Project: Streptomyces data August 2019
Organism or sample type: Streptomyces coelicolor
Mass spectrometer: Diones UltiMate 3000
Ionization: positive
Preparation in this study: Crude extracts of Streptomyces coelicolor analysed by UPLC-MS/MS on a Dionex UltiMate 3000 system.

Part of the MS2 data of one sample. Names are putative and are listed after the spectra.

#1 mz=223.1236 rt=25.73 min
96.9722 (6)
112.9670 (6)
140.9618 (12)
158.9722 (10)
168.0812 (9) C12H10N+ (loss of C3H5N)
183.1041 (84) C13H13N+•
196.1120 (81) C14H14N+ (loss of HCN)
223.1228 (100) C15H15N2+ (precursor)
#2 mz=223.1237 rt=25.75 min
140.9614 (7)
158.9722 (7)
168.0806 (7) C12H10N+ (loss of C3H5N)
182.0969 (4) C13H12N+ (loss of C2H3N)
183.1042 (87) C13H13N+•
196.1120 (79) C14H14N+ (loss of HCN)
223.1228 (100) C15H15N2+ (precursor)
#3 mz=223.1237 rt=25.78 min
140.9617 (7)
158.9723 (7)
168.0806 (8) C12H10N+ (loss of C3H5N)
182.0963 (4) C13H12N+ (loss of C2H3N)
183.1042 (93) C13H13N+•
196.1119 (87) C14H14N+ (loss of HCN)
223.1228 (100) C15H15N2+ (precursor)
#4 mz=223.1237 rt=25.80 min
140.9614 (6)
158.9720 (5)
168.0805 (6) C12H10N+ (loss of C3H5N)
182.0954 (4)
183.1042 (86) C13H13N+•
196.1119 (80) C14H14N+ (loss of HCN)
223.1227 (100) C15H15N2+ (precursor)
#5 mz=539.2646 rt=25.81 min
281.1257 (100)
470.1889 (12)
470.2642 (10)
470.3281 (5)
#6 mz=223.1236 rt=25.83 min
140.9619 (4)
168.0805 (9) C12H10N+ (loss of C3H5N)
183.1042 (90) C13H13N+•
196.1120 (85) C14H14N+ (loss of HCN)
223.1228 (100) C15H15N2+ (precursor)
#7 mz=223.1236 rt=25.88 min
140.9615 (5)
158.9725 (4)
168.0810 (8) C12H10N+ (loss of C3H5N)
183.1042 (93) C13H13N+•
196.1119 (85) C14H14N+ (loss of HCN)
223.1228 (100) C15H15N2+ (precursor)
#8 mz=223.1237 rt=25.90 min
96.9723 (4)
140.9618 (7)
168.0809 (9) C12H10N+ (loss of C3H5N)
183.1042 (87) C13H13N+•
195.1490 (4)
196.1119 (95) C14H14N+ (loss of HCN)
223.1229 (100) C15H15N2+ (precursor)
#9 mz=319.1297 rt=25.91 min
164.0707 (6) C9H10NO2+
226.0741 (11) C13H10N2O2+•
229.0969 (19) C13H13N2O2+ (loss of C3H6O3)
241.0970 (87) C14H13N2O2+ (loss of C2H6O3)
255.1119 (15)
256.0962 (44) C15H14NO3+ (loss of CH5NO2)
283.1073 (100) C16H15N2O3+ (loss of 2 H2O)
284.0890 (7)
301.1173 (13)
302.1012 (7)
#10 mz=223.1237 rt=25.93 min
96.9727 (5)
140.9615 (11)
158.9725 (7)
168.0807 (7) C12H10N+ (loss of C3H5N)
183.1041 (83) C13H13N+•
195.1487 (4)
196.1120 (78) C14H14N+ (loss of HCN)
223.1229 (100) C15H15N2+ (precursor)
#11 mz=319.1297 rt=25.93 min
61.0409 (5)
91.9575 (5)
229.0968 (21) C13H13N2O2+ (loss of C3H6O3)
241.0968 (85) C14H13N2O2+ (loss of C2H6O3)
255.1136 (12) C15H15N2O2+ (loss of CH2O2 + H2O)
256.0968 (56) C15H14NO3+ (loss of CH5NO2)
283.1073 (100) C16H15N2O3+ (loss of 2 H2O)
290.6934 (5)
295.0795 (5)
301.1186 (7) C16H17N2O4+ (loss of H2O)
#12 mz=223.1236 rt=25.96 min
96.9724 (9)
112.9670 (5)
125.0963 (5)
140.9615 (13)
158.9728 (12)
168.0807 (10) C12H10N+ (loss of C3H5N)
183.1042 (91) C13H13N+•
195.1492 (9)
196.1120 (88) C14H14N+ (loss of HCN)
223.1231 (100) C15H15N2+ (precursor)

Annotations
1 (223.1236): Likely formula C15H14N2 ([M+H]+, ion C15H15N2+). Confidence 0.99.
2 (223.1237): Likely formula C15H14N2 ([M+H]+, ion C15H15N2+).
3 (223.1237): Likely formula C15H14N2 ([M+H]+, ion C15H15N2+). Confidence 0.99.
4 (223.1237): Likely formula C15H14N2 ([M+H]+, ion C15H15N2+). Confidence 0.99.
5 (539.2646): No confident match or formula.
6 (223.1236): Likely formula C15H14N2 ([M+H]+, ion C15H15N2+). Confidence 0.99.
7 (223.1236): Likely formula C15H14N2 ([M+H]+, ion C15H15N2+).
8 (223.1237): Likely formula C15H14N2 ([M+H]+, ion C15H15N2+). Confidence 0.99.
9 (319.1297): Likely formula C16H18N2O5 ([M+H]+, ion C16H19N2O5+).
Candidates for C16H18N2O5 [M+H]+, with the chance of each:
0.19 C=CC1=C(C)C(=O)NC1(O)C=C1NC(=O)C(CCC(=O)O)=C1C
0.08 C=CC1=C(C)C(=O)NC1=CC1(O)NC(=O)C(CCC(=O)O)=C1C
0.06 C=CC1=C(C)C(O)(C=C2NC(=O)C(CCC(=O)O)=C2C)NC1=O
0.67 other
10 (223.1237): Likely formula C15H14N2 ([M+H]+, ion C15H15N2+).
11 (319.1297): Likely formula C16H18N2O5 ([M+H]+, ion C16H19N2O5+). Confidence 0.96.
Candidates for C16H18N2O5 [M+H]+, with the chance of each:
0.19 C=CC1=C(C)C(=O)NC1(O)C=C1NC(=O)C(CCC(=O)O)=C1C
0.08 C=CC1=C(C)C(=O)NC1=CC1(O)NC(=O)C(CCC(=O)O)=C1C
0.06 C=CC1=C(C)C(O)(C=C2NC(=O)C(CCC(=O)O)=C2C)NC1=O
0.67 other
12 (223.1236): Ion formula C15H15N2+; adduct and structure open. This ion alone may not settle the call. Confidence 0.98.
